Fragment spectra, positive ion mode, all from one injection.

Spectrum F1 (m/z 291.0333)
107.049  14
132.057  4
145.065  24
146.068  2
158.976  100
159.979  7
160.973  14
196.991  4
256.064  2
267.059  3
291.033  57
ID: Tentative composition C16H13Cl2O+. (p = 0.89). Energy setting: 28.
Peak assignments: 107.049 C7H7O+ (loss of C9H6Cl2) | 145.065 C10H9O+ (loss of C6H4Cl2) | 158.976 C7H5Cl2+ (loss of C9H8O) | 291.033 C16H13Cl2O+ precursor

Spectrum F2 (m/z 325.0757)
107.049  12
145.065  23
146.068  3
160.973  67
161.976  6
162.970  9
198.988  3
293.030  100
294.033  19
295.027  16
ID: No confident match or formula. Energy setting: 28.

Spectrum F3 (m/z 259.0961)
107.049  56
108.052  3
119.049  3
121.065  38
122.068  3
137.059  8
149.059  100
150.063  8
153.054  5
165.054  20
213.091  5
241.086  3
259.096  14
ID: [M+H]+ of C15H14O4: O-Desmethylangolensin, CC(C(=O)c1ccc(O)cc1O)c1ccc(O)cc1. Class: Stilbenes. (p = 0.94). Energy setting: 28.
Candidates for C15H14O4 [M+H]+, with the chance of each: O-Desmethylangolensin, CC(C(=O)c1ccc(O)cc1O)c1ccc(O)cc1 (0.94) | other (0.06)
Peak assignments: 107.049 C7H7O+ (loss of C8H8O3) | 121.065 C8H9O+ (piece *C(C)c1ccc(O)cc1) | 137.059 C8H9O2+ (loss of C7H6O2) | 149.059 C9H9O2+ (piece *C(=O)C(C)c1ccc(O)cc1) | 153.054 C8H9O3+ (loss of C7H6O) | 165.054 C9H9O3+ (piece *C(C)C(=O)c1ccc(O)cc1O) | 213.091 C14H13O2+ (loss of CH2O2) | 259.096 C15H15O4+ precursor

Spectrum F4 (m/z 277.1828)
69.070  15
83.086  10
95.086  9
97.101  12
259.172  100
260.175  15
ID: Ion C14H29O3S+, likely [M+H]+ of C14H28O3S; structure open. (p = 0.93). Energy setting: 28.
Candidates for C14H28O3S [M+H]+, with the chance of each: 2-dodecylsulfinylacetic acid, CCCCCCCCCCCCS(=O)CC(=O)O (0.15) | 2-(2-hydroxydodecylsulfanyl)acetic acid, CCCCCCCCCCC(O)CSCC(=O)O (0.03) | other (0.82)
Peak assignments: 69.070 C5H9+ | 83.086 C6H11+ (loss of C8H18O3S) | 95.086 C7H11+ (loss of C7H18O3S) | 97.101 C7H13+ (loss of C7H16O3S) | 259.172 C14H27O2S+ (loss of H2O)

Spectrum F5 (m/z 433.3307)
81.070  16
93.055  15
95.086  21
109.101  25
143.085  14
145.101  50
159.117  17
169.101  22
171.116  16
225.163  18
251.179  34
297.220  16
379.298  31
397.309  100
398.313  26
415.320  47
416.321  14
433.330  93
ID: Ion formula C27H45O4+; adduct and structure open. Class: Steroids and steroid derivatives. (p = 1.00). Energy setting: 28.
Peak assignments: 81.070 C6H9+ | 93.055 C3H9O3+ | 95.086 C7H11+ | 109.101 C8H13+ | 143.085 C11H11+ | 145.101 C11H13+ | 159.117 C12H15+ | 169.101 C13H13+ | 171.116 C13H15+ | 225.163 C17H21+ | 379.298 C27H39O+ (loss of 3 H2O) | 397.309 C27H41O2+ (loss of 2 H2O) | 415.320 C27H43O3+ (loss of H2O) | 433.330 C27H45O4+ precursor

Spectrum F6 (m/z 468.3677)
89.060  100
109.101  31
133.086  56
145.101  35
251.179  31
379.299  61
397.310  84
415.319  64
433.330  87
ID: Ion C27H50NO5+, likely [M+NH4]+ of C27H46O5; structure open. (p = 0.97). Energy setting: 28.
Peak assignments: 109.101 C8H13+ | 145.101 C11H13+ | 251.179 C19H23+ | 379.299 C27H39O+ (loss of H11NO4) | 397.310 C27H41O2+ (loss of H9NO3) | 415.319 C27H43O3+ (loss of 2 H2O + NH3) | 433.330 C27H45O4+ (loss of H2O + NH3)

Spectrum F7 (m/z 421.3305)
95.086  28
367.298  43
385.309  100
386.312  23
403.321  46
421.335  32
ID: Ion formula C26H45O4+; adduct and structure open. Class: Steroids and steroid derivatives. (p = 1.00). Energy setting: 28.
Peak assignments: 95.086 C7H11+ | 367.298 C26H39O+ (loss of 3 H2O) | 385.309 C26H41O2+ (loss of 2 H2O) | 403.321 C26H43O3+ (loss of H2O) | 421.335 C26H45O4+ precursor

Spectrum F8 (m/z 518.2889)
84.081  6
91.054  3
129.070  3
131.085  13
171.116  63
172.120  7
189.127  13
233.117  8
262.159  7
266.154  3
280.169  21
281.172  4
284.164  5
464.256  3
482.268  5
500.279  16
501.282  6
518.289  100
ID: Level 4: C32H40NO5+. Energy setting: 28.
Peak assignments: 84.081 C5H10N+ | 91.054 C7H7+ | 129.070 C10H9+ | 131.085 C10H11+ | 171.116 C13H15+ | 189.127 C13H17O+ | 233.117 C14H17O3+ | 262.159 C19H20N+ | 266.154 C18H20NO+ | 280.169 C19H22NO+ | 284.164 C18H22NO2+ | 482.268 C32H36NO3+ (loss of 2 H2O) | 500.279 C32H38NO4+ (loss of H2O) | 518.289 C32H40NO5+ precursor

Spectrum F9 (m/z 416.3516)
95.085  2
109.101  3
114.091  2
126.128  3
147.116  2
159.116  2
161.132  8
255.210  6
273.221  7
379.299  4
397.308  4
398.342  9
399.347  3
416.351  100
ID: Level 3: C27H45NO2 | [M+H]+ | Tomatidine or isomer | CC1CCC2(NC1)OC1CC3C4CCC5CC(O)CCC5(C)C4CCC3(C)C1C2C. Compound class: Lipids and lipid-like molecules > Steroids and steroid derivatives. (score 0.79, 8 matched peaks). Energy setting: 28.
Peak assignments: 114.091 C6H12NO+ | 126.128 C8H16N+ | 147.116 C11H15+ | 159.116 C12H15+ | 161.132 C12H17+ | 255.210 C19H27+ (loss of C8H19NO2) | 273.221 C19H29O+ (loss of C8H17NO) | 398.342 C27H44NO+ (loss of H2O) | 416.351 C27H46NO2+ precursor

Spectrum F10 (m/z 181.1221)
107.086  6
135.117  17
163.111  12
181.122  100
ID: Ion C11H17O2+, likely [M+H]+ of C11H16O2; structure open. (p = 1.00). Energy setting: 28.
Candidates for C11H16O2 [M+H]+, with the chance of each: Dihydroactinidiolide, CC1(C)CCCC2(C)OC(=O)C=C12 (0.05) | 3,4-dimethyl-1-oxaspiro[4.5]dec-3-en-2-one, CC1=C(C)C2(CCCCC2)OC1=O (0.04) | 1-adamantanecarboxylic-acid, O=C(O)C12CC3CC(CC(C3)C1)C2 (0.03) | other (0.88)
Peak assignments: 107.086 C8H11+ (loss of C3H6O2) | 135.117 C10H15+ (loss of CH2O2) | 163.111 C11H15O+ (loss of H2O) | 181.122 C11H17O2+ precursor

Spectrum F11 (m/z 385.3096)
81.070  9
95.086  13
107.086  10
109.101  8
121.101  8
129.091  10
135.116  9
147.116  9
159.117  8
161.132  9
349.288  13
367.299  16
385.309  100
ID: Ion formula C26H41O2+; adduct and structure open. Class: Steroids and steroid derivatives. (p = 0.99) Co-elutes with F7, which gives this ion as a fragment: possibly formed in the source. Energy setting: 28.
Peak assignments: 81.070 C6H9+ | 95.086 C7H11+ | 107.086 C8H11+ | 109.101 C8H13+ | 121.101 C9H13+ | 129.091 C7H13O2+ | 135.116 C10H15+ | 147.116 C11H15+ | 159.117 C12H15+ | 161.132 C12H17+ | 349.288 C26H37+ (loss of 2 H2O) | 367.299 C26H39O+ (loss of H2O) | 385.309 C26H41O2+ precursor

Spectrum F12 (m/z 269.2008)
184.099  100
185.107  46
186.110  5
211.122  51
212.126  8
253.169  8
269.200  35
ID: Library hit: 6PPD; C18H24N2; [M+H]+; CC(C)CC(C)Nc1ccc(Nc2ccccc2)cc1. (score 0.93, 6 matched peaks). Energy setting: 28.
Peak assignments: 184.099 C12H12N2+• | 185.107 C12H13N2+ (loss of C6H12) | 211.122 C14H15N2+ (piece *C(C)Nc1ccc(Nc2ccccc2)cc1) | 253.169 C17H21N2+ (loss of CH4) | 269.200 C18H25N2+ precursor

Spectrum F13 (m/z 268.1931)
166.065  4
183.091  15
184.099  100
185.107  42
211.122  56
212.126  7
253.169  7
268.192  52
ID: No confident match or formula. Energy setting: 28.

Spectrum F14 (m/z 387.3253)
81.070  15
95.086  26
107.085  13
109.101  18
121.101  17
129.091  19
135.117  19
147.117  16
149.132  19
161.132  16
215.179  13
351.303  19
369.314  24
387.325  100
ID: Ion formula C26H43O2+; adduct and structure open. Class: Steroids and steroid derivatives. (p = 0.98). Energy setting: 28.
Peak assignments: 81.070 C6H9+ | 95.086 C7H11+ | 107.085 C8H11+ | 109.101 C8H13+ | 121.101 C9H13+ | 129.091 C7H13O2+ | 135.117 C10H15+ | 147.117 C11H15+ | 149.132 C11H17+ | 161.132 C12H17+ | 215.179 C16H23+ (loss of C10H20O2) | 351.303 C26H39+ (loss of 2 H2O) | 369.314 C26H41O+ (loss of H2O) | 387.325 C26H43O2+ precursor

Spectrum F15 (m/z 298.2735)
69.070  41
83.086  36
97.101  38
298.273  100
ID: Ion formula C18H36NO2+; adduct and structure open. (p = 0.99). Energy setting: 28.
Peak assignments: 69.070 C5H9+ | 83.086 C6H11+ | 97.101 C7H13+ | 298.273 C18H36NO2+ precursor

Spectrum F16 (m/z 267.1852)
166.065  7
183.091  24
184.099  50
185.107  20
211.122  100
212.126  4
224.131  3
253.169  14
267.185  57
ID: Ion C18H23N2+, likely [M+H]+ of C18H22N2; structure open. (p = 0.84). Energy setting: 28.
Candidates for C18H22N2 [M+H]+, with the chance of each: 2,2,4-trimethyl-N-phenyl-3,4-dihydro-1H-quinolin-6-amine, CC1CC(C)(C)Nc2ccc(Nc3ccccc3)cc21 (0.14) | other (0.86)
Peak assignments: 166.065 C12H8N+ (loss of C6H15N) | 183.091 C12H11N2+ (loss of C6H12) | 184.099 C12H12N2+• | 185.107 C12H13N2+ (loss of C6H10) | 211.122 C14H15N2+ (loss of C4H8) | 253.169 C17H21N2+ (loss of CH2) | 267.185 C18H23N2+ precursor

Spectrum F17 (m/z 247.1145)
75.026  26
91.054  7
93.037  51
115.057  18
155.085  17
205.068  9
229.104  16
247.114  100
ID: Formula only (level 4): ion C15H19OS+; adduct uncertain. Energy setting: 28.
Peak assignments: 75.026 C3H7S+ (loss of C12H12O) | 91.054 C7H7+ (loss of C8H12OS) | 93.037 C3H9OS+ (loss of C12H10) | 115.057 C6H11S+ (loss of C9H8O) | 155.085 C12H11+ (loss of C3H8OS) | 205.068 C12H13OS+ (loss of C3H6) | 229.104 C15H17S+ (loss of H2O) | 247.114 C15H19OS+ precursor

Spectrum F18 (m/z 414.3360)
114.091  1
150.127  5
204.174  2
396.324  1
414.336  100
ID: Ion formula C27H44NO2+; adduct and structure open. Class: Steroids and steroid derivatives. (p = 1.00). Energy setting: 28.
Peak assignments: 114.091 C6H12NO+ | 150.127 C10H16N+ | 204.174 C14H22N+ | 414.336 C27H44NO2+ precursor

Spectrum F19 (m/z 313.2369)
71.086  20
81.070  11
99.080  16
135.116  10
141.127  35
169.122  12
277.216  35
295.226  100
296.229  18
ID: Ion C18H33O4+, likely [M+H]+ of C18H32O4; structure open. (p = 0.79). Energy setting: 28.
Candidates for C18H32O4 [M+H]+, with the chance of each: CCCCCC(=O)CCCC(=O)CCCCCCCC(=O)O (in silico) (0.14) | other (0.86)
Peak assignments: 71.086 C5H11+ | 81.070 C6H9+ | 99.080 C6H11O+ | 135.116 C10H15+ (loss of C8H18O4) | 141.127 C9H17O+ (loss of C9H16O3) | 169.122 C10H17O2+ (loss of C8H16O2) | 277.216 C18H29O2+ (loss of 2 H2O) | 295.226 C18H31O3+ (loss of H2O)

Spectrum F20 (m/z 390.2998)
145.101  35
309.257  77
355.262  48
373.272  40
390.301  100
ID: Ion formula C24H40NO3+; adduct and structure open. Class: Steroids and steroid derivatives. (p = 1.00). Energy setting: 28.
Peak assignments: 145.101 C11H13+ | 309.257 C23H33+ (loss of CH7NO3) | 355.262 C24H35O2+ (loss of H2O + NH3) | 390.301 C24H40NO3+ precursor

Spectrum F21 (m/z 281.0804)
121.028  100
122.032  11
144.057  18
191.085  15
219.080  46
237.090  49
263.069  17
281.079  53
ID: Ion formula C17H13O4+; adduct and structure open. (p = 0.97). Energy setting: 28.
Peak assignments: 121.028 C7H5O2+ (loss of C10H8O2) | 144.057 C10H8O+• | 191.085 C15H11+ (loss of C2H2O4) | 219.080 C16H11O+ (loss of CH2O3) | 237.090 C16H13O2+ (loss of CO2) | 263.069 C17H11O3+ (loss of H2O) | 281.079 C17H13O4+ precursor

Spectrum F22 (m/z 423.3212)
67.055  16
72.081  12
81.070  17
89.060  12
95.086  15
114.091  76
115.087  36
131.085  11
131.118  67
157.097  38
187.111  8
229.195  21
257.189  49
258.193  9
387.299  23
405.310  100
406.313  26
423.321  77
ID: Ion C24H43N2O4+, likely [M+H]+ of C24H42N2O4; structure open. (p = 0.88). Energy setting: 28.
Peak assignments: 67.055 C5H7+ | 72.081 C4H10N+ | 81.070 C6H9+ | 95.086 C7H11+ | 114.091 C6H12NO+ | 115.087 C5H11N2O+ | 131.085 C10H11+ | 131.118 C6H15N2O+ | 157.097 C7H13N2O2+ | 187.111 C13H15O+ | 229.195 C17H25+ (loss of C7H18N2O4) | 387.299 C24H39N2O2+ (loss of 2 H2O) | 405.310 C24H41N2O3+ (loss of H2O) | 423.321 C24H43N2O4+ precursor

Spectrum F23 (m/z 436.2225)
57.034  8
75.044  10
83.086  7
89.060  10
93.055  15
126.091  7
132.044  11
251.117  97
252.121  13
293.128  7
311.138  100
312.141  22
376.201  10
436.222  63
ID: Tentative composition C25H30N3O4+. (p = 0.87). Energy setting: 28.
Peak assignments: 57.034 C3H5O+ | 75.044 C3H7O2+ | 83.086 C6H11+ | 93.055 C3H9O3+ | 126.091 C7H12NO+ | 132.044 C8H6NO+ | 251.117 C16H15N2O+ (loss of C9H15NO3) | 293.128 C18H17N2O2+ (loss of C7H13NO2) | 311.138 C18H19N2O3+ (loss of C7H11NO) | 376.201 C23H26N3O2+ (loss of C2H4O2) | 436.222 C25H30N3O4+ precursor

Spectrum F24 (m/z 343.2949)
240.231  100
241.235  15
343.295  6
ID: Ion formula C19H39N2O3+; adduct and structure open. Class: Carboxylic acids and derivatives. (p = 1.00). Energy setting: 28.
Peak assignments: 240.231 C15H30NO+ (loss of C4H9NO2) | 343.295 C19H39N2O3+ precursor

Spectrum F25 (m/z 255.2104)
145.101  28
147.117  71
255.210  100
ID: Ion formula C19H27+; adduct and structure open. Possibly formed in the source. (p = 0.96). Energy setting: 28.
Peak assignments: 145.101 C11H13+ (loss of C8H14) | 147.117 C11H15+ (loss of C8H12) | 255.210 C19H27+ precursor

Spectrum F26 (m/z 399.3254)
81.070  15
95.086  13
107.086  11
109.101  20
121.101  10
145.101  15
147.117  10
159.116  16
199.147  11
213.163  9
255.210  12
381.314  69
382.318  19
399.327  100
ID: Ion formula C27H43O2+; adduct and structure open. Class: Steroids and steroid derivatives. (p = 1.00). Energy setting: 28.
Peak assignments: 81.070 C6H9+ | 95.086 C7H11+ | 107.086 C8H11+ | 109.101 C8H13+ | 121.101 C9H13+ | 145.101 C11H13+ | 147.117 C11H15+ | 159.116 C12H15+ | 199.147 C15H19+ | 213.163 C16H21+ (loss of C11H22O2) | 255.210 C19H27+ (loss of C8H16O2) | 381.314 C27H41O+ (loss of H2O) | 399.327 C27H43O2+ precursor

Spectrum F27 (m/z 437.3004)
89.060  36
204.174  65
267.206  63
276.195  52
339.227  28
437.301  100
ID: Tentative composition C24H41N2O5+. (p = 0.59). Energy setting: 28.
Peak assignments: 204.174 C14H22N+ | 267.206 C15H27N2O2+ (loss of C9H14O3) | 276.195 C17H26NO2+ (loss of C7H15NO3) | 339.227 C18H31N2O4+ (loss of C6H10O) | 437.301 C24H41N2O5+ precursor

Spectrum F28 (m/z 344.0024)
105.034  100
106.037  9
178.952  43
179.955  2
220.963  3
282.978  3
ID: Not annotated. Energy setting: 28.

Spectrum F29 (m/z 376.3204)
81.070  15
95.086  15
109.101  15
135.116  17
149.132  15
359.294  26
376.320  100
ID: Ion formula C24H42NO2+; adduct and structure open. Class: Steroids and steroid derivatives. (p = 0.99). Energy setting: 28.
Peak assignments: 81.070 C6H9+ | 95.086 C7H11+ | 109.101 C8H13+ | 135.116 C10H15+ | 149.132 C11H17+ | 359.294 C24H39O2+ (loss of NH3) | 376.320 C24H42NO2+ precursor
